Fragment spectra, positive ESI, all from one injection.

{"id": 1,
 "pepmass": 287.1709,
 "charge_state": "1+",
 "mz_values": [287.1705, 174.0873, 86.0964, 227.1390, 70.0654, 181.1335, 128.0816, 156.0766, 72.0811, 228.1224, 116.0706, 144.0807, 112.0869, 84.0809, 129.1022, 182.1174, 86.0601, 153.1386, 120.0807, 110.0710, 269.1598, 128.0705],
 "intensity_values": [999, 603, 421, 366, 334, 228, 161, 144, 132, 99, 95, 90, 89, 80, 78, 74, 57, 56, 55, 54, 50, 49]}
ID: Ion C12H23N4O4+, likely [M+H]+ of C12H22N4O4; structure open. Retention 1.8 min.

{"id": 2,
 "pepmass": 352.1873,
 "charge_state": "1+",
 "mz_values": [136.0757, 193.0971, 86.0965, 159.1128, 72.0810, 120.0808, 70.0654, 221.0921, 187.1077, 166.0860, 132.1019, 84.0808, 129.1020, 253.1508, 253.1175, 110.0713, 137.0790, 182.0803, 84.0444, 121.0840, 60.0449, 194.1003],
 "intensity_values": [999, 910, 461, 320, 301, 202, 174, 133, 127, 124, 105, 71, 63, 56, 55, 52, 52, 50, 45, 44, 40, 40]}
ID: Ion C17H26N3O5+, likely [M+H]+ of C17H25N3O5; structure open. Retention 1.8 min.
Possible structures for C17H25N3O5 [M+H]+ (probability): Gly-Tyr-Ile, CCC(C)C(NC(=O)C(Cc1ccc(O)cc1)NC(=O)CN)C(=O)O (0.12); Gly-Tyr-Leu, CC(C)CC(NC(=O)C(Cc1ccc(O)cc1)NC(=O)CN)C(=O)O (0.10); other (0.78)

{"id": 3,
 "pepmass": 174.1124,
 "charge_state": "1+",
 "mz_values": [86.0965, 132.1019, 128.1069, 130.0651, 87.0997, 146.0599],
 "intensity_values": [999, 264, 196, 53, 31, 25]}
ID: Putatively N-acetyl-l-leucine (C8H15NO3, [M+H]+): CC(=O)NC(CC(C)C)C(=O)O Ambiguous: N-Acetyl-D-allo-isoleucine (CCC(C)C(N=C(C)O)C(=O)O) fits too. Retention 1.8 min.

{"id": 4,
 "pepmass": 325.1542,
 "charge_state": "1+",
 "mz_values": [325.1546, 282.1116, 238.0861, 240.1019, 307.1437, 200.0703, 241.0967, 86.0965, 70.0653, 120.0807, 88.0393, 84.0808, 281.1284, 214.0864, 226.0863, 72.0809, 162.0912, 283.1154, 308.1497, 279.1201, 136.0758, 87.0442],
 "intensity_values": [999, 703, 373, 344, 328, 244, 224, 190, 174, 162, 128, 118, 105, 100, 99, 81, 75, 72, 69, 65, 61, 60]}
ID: Ion formula C19H21N2O3+; adduct and structure open. Retention 1.8 min.

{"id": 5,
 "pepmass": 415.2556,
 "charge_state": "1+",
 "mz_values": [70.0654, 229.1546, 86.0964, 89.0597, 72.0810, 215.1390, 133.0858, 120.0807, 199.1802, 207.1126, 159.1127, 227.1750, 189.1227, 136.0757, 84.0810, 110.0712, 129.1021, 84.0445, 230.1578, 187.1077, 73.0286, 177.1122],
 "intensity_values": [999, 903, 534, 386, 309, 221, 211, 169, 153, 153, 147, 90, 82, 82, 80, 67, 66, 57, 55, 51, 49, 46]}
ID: Ion C19H35N4O6+, likely [M+H]+ of C19H34N4O6; structure open. Retention 1.8 min.
Possible structures for C19H34N4O6 [M+H]+ (probability): CCC(C)C(NC(=O)C1CCCN1C(=O)C(NC(=O)C(N)CO)C(C)C)C(=O)O (0.11); other (0.89)

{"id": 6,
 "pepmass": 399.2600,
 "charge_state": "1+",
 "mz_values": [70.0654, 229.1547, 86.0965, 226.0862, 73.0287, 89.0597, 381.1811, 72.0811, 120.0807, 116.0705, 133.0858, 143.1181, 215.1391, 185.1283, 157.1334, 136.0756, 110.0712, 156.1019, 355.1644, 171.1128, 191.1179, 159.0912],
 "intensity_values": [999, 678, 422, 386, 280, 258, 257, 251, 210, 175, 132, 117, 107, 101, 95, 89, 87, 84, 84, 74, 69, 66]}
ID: Ion C19H35N4O5+, likely [M+H]+ of C19H34N4O5; structure open. Retention 1.9 min.
Possible structures for C19H34N4O5 [M+H]+ (probability): CCC(C)C(NC(=O)C1CCCN1C(=O)C(NC(=O)C(C)N)C(C)C)C(=O)O (0.13); CC(C)CC(NC(=O)C(C)NC(=O)C(N)C(C)C)C(=O)N1CCCC1C(=O)O (in silico) (0.03); other (0.84)

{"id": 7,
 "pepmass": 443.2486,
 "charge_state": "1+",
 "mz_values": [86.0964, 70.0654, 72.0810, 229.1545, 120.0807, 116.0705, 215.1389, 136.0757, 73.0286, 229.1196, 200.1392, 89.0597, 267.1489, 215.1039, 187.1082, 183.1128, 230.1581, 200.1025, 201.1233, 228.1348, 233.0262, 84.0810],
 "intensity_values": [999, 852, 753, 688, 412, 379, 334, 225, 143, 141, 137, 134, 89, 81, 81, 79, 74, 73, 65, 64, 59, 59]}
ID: Ion C20H35N4O7+, likely [M+H]+ of C20H34N4O7; structure open. Retention 1.9 min.

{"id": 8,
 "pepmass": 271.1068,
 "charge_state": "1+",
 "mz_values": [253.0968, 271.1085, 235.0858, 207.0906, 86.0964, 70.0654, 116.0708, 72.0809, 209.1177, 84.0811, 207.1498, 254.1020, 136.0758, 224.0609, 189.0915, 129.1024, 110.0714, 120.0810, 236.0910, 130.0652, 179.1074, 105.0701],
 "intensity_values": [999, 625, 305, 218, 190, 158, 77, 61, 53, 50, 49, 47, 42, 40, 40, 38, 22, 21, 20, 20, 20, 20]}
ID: Ion C15H15N2O3+, likely [M+H]+ of C15H14N2O3; structure open. Retention 1.9 min.

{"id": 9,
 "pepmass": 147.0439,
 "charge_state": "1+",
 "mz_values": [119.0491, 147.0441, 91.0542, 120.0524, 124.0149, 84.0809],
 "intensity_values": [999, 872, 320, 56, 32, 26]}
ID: Ion formula C9H7O2+; adduct and structure open. Retention 2.0 min.

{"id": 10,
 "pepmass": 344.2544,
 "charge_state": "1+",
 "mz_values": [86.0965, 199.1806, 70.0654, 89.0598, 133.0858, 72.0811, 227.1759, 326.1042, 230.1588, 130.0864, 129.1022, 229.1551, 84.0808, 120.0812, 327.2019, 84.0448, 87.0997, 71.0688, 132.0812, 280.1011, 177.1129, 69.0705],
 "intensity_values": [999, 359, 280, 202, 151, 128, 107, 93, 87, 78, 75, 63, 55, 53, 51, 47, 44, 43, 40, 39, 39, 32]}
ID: Ion C17H34N3O4+, likely [M+H]+ of C17H33N3O4; structure open. Retention 2.0 min.

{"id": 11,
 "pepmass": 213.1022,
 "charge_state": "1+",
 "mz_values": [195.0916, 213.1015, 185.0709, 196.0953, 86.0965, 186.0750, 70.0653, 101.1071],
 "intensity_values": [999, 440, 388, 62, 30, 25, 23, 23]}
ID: Ion C13H13N2O+, likely [M+H]+ of C13H12N2O; structure open. Retention 2.0 min.
Possible structures for C13H12N2O [M+H]+ (probability): Cordysinin C, CC(O)c1nccc2c1[nH]c1ccccc12 (0.14); 2-(9H-beta-Carbolin-1-yl)ethanol, OCCc1nccc2c1[nH]c1ccccc12 (0.06); 1-(1H-perimidin-2-yl)ethanol, CC(O)C1=Nc2cccc3cccc(c23)N1 (0.04); 1-(9H-pyrido[3,4-b]indol-3-yl)ethanol, CC(O)c1cc2c(cn1)[nH]c1ccccc12 (0.03); other (0.73)

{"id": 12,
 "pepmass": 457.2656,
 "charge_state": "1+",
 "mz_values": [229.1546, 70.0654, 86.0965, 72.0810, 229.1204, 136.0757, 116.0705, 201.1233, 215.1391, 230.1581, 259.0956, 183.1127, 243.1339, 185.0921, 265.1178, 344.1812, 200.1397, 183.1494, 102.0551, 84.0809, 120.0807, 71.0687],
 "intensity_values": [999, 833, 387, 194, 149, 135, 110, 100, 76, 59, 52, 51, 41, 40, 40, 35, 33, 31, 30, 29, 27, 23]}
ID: Ion C21H37N4O7+, likely [M+H]+ of C21H36N4O7; structure open. Retention 2.0 min.

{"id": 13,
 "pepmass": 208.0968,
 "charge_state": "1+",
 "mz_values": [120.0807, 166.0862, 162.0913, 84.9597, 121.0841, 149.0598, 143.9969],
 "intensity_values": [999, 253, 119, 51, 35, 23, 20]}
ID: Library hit: N-acetylphenylalanine; C11H13NO3; [M+H]+; CC(=O)NC(Cc1ccccc1)C(=O)O. Retention 2.0 min.

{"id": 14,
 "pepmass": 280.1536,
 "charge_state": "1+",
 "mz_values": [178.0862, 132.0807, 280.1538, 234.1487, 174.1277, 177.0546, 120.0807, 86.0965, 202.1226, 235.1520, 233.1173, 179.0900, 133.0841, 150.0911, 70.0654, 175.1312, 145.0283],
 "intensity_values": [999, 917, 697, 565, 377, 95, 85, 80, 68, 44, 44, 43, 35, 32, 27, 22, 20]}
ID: Ion formula C15H22NO4+; adduct and structure open. Likely class: Carboxylic acids and derivatives. Retention 2.0 min.

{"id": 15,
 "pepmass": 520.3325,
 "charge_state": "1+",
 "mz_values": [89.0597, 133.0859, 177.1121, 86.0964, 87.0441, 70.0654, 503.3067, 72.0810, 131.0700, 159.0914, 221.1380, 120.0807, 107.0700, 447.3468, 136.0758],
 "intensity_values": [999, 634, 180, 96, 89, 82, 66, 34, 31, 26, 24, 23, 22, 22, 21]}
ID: Ion formula C22H50NO12+; adduct and structure open. Likely class: Organooxygen compounds. Retention 2.0 min.

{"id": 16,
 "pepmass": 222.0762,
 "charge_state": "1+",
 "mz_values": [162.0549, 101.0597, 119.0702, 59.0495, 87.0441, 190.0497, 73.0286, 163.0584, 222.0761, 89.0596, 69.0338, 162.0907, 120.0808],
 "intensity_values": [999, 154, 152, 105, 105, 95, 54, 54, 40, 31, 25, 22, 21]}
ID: Ion C11H12NO4+, likely [M+H]+ of C11H11NO4; structure open. Retention 2.0 min.
Possible structures for C11H11NO4 [M+H]+ (probability): Methyl 5-hydroxyoxindole-3-acetate, COC(=O)CC1C(=O)Nc2ccc(O)cc21 (0.12); other (0.88)

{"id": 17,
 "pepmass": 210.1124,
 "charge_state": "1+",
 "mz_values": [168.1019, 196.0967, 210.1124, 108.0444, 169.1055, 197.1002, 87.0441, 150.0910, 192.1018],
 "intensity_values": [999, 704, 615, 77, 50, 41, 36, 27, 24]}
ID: Ion C11H16NO3+, likely [M+H]+ of C11H15NO3; structure open. Retention 2.1 min.

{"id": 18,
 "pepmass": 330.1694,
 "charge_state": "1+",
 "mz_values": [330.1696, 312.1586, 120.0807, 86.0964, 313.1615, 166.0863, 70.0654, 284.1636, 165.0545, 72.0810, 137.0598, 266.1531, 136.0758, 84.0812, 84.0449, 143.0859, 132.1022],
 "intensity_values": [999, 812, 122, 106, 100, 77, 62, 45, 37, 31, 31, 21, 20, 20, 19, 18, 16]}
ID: Ion C19H24NO4+, likely [M+H]+ of C19H23NO4; structure open. Retention 2.1 min.

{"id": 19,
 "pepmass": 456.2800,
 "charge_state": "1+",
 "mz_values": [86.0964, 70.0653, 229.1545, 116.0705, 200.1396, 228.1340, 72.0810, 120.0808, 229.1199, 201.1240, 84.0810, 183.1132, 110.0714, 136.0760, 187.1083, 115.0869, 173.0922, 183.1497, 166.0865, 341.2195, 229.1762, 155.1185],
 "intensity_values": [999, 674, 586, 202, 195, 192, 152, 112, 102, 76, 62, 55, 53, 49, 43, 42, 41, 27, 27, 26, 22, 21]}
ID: Ion formula C21H38N5O6+; adduct and structure open. Retention 2.1 min.

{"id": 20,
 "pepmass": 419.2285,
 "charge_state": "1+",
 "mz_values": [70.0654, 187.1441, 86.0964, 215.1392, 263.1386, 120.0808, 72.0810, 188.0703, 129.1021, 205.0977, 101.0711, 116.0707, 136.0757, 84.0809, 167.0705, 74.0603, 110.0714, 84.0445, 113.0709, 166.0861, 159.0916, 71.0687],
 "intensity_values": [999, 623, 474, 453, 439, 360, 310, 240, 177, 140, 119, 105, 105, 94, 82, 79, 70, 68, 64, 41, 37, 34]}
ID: Ion C21H31N4O5+, likely [M+H]+ of C21H30N4O5; structure open. Likely class: Polypeptides. Retention 2.1 min.
Possible structures for C21H30N4O5 [M+H]+ (probability): CC(C)C(NC(=O)C1CCCN1C(=O)C(Cc1ccccc1)NC(=O)CN)C(=O)O (in silico) (0.22); other (0.78)

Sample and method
Source given for the study: environmental samples
MS platform: Q Exactive
Preparation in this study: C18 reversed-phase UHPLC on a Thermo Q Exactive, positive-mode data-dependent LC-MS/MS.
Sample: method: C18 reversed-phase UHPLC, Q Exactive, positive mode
Study: EMP 500 Metabolomics
Tags: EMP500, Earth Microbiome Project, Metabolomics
